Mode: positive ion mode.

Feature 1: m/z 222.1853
222.1854 (100) precursor
91.0543 (49) C7H7+
130.1227 (19) C7H16NO+ (loss of C7H8)
136.1121 (2) C9H14N+ (loss of C5H10O)
114.1278 (2)
85.0649 (1)
87.0806 (1)
-> C14H24NO+; most likely C14H24NO as [M]+. No structure assigned. Estimated probability 0.81. Eluted at 80 s.
Ranked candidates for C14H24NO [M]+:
  C[N+](C)(CCCCCO)Cc1ccccc1 (in silico) (19%)
  none of these (81%)

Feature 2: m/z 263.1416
86.0966 (100) C5H12N+
263.1396 (36) precursor
150.0585 (22) C5H12NO2S+
246.0955 (21)
204.0853 (13)
169.1335 (5) C9H17N2O+ (loss of C2H6O2S)
176.0903 (4)
133.0317 (4) C5H9O2S+
197.1283 (4)
104.0531 (4) C4H10NS+
217.1352 (3)
91.0543 (3)
131.0686 (3)
203.0807 (2)
92.0577 (2)
130.0651 (2)
120.0812 (2) C8H10N+
166.0871 (2)
87.0442 (1)
158.0794 (1)
215.1397 (1) C10H19N2O3+ (loss of CH4S)
130.0503 (1) C5H8NO3+
-> Tentative: H-Ile-Met-OH (C11H22N2O3S, [M+H]+), CCC(C)C(N)C(=O)NC(CCSC)C(=O)O, or a close isomer. Belongs to Organic acids and derivatives / Carboxylic acids and derivatives. Eluted at 83 s.

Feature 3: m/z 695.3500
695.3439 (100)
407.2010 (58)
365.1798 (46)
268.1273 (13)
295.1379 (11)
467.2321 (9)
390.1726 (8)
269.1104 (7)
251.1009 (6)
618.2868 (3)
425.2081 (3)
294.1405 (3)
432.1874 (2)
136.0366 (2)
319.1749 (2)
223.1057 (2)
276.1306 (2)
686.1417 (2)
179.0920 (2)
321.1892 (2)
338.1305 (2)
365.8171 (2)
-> No annotation. Eluted at 84 s.

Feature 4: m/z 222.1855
222.1854 (100) precursor
91.0543 (48) C7H7+
130.1227 (19) C7H16NO+ (loss of C7H8)
136.1120 (2)
114.1277 (2)
85.0649 (1)
87.0806 (1)
-> C14H24NO+; most likely C14H24NO as [M]+. No structure assigned. Estimated probability 0.81. Eluted at 85 s.
Ranked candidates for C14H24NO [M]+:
  C[N+](C)(CCCCCO)Cc1ccccc1 (in silico) (19%)
  none of these (81%)

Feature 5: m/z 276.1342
120.0809 (100) C8H10N+
259.1076 (79) C14H15N2O3+ (loss of NH3)
231.1130 (69) C13H15N2O2+ (loss of CH3NO)
84.0446 (17) C4H6NO+
186.0915 (11) C12H12NO+ (loss of C2H6N2O2)
230.1387 (11)
86.0966 (6) C5H12N+
136.0755 (5) C8H10NO+
276.1365 (4) precursor
116.0344 (3)
248.1498 (3)
98.0963 (3)
144.1017 (3)
132.1023 (2)
129.1024 (2)
172.0966 (2)
175.1191 (2)
91.0544 (2)
84.0809 (1)
145.0609 (1)
247.9981 (1)
189.1236 (1)
-> Composition C14H18N3O3+; not identified further. Class: Carboxylic acids and derivatives. Estimated probability 1.00. Eluted at 86 s.
Ranked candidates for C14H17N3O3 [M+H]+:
  Cyclo(S-Phe-S-Gln), NC(=O)CCC1NC(=O)C(Cc2ccccc2)NC1=O (30%)
  none of these (70%)

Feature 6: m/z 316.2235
86.0966 (100) C5H12N+
199.1806 (49) C11H23N2O+
227.1758 (17) C12H23N2O2+ (loss of C3H7NO2)
229.1548 (11) C11H21N2O3+ (loss of C4H9NO)
157.0974 (9) C7H13N2O2+
203.1393 (9) C9H19N2O3+
185.0921 (6) C8H13N2O3+
116.0707 (4) C5H10NO2+
87.0442 (3)
173.1280 (2)
152.0571 (1)
-> C15H30N3O4+; most likely C15H29N3O4 as [M+H]+. No structure assigned. Class: Polypeptides. Estimated probability 0.98. Eluted at 86 s.
Ranked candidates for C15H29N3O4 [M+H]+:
  Ile-Ile-Ala, CCC(C)C(N)C(=O)NC(C(=O)NC(C)C(=O)O)C(C)CC (9%)
  Leu-Leu-Ala, CC(C)CC(N)C(=O)NC(CC(C)C)C(=O)NC(C)C(=O)O (6%)
  Ile-Leu-Ala, CCC(C)C(N)C(=O)NC(CC(C)C)C(=O)NC(C)C(=O)O (6%)
  Leu-Ile-Ala, CCC(C)C(NC(=O)C(N)CC(C)C)C(=O)NC(C)C(=O)O (5%)
  none of these (74%)

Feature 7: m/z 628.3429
628.3421 (100) precursor
112.0870 (14) C5H10N3+
340.1984 (12) C15H26N5O4+
610.3312 (10) C32H42F2N7O3+ (loss of H2O)
113.0710 (10) C5H9N2O+
86.0601 (9) C4H8NO+
235.1189 (8)
175.1192 (8) C6H15N4O2+
322.1880 (7)
158.0924 (7) C6H12N3O2+
210.1237 (6) C10H16N3O2+
385.2197 (5)
115.0867 (5) C5H11N2O+
87.0791 (4)
229.1191 (4)
358.2070 (4)
253.1298 (4)
131.0815 (3) C5H11N2O2+
252.1451 (3) C11H18N5O2+
403.2296 (3)
156.1021 (3) C8H14NO2+
184.0972 (3)
-> Precursor ion composition C32H44F2N7O4+; no structure assigned. Eluted at 88 s.

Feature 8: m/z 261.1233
261.1232 (100) precursor
136.0757 (93) C8H10NO+ tyrosine immonium
107.0492 (22) C7H7O+ hydroxybenzyl
98.0601 (19) C5H8NO+
155.0816 (17) C7H11N2O2+ (*C1N=C(O)C2CCCN2C1=O)
233.1285 (9) C13H17N2O2+ (loss of CO)
154.0737 (5)
147.0441 (5) C9H7O2+
113.0710 (3) C5H9N2O+
119.0491 (2) C8H7O+
188.1071 (2) C12H14NO+ (loss of C2H3NO2)
91.0543 (2)
-> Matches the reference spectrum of cyclo(tyrosyl-prolyl). Formula C14H16N2O3, ion [M+H]+, structure O=C1C(Cc2ccc(O)cc2)N=C(O)C2CCCN12. Eluted at 95 s.

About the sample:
Organism: Amycolatopsis
Instrument: Q-Exactive
Preparation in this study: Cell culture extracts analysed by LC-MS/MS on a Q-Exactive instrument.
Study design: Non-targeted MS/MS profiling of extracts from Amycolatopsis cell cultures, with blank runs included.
Method: Q-Exactive LC-MS/MS
Material: cell culture extract
Project: Amycolatopsis Extracts
Accession: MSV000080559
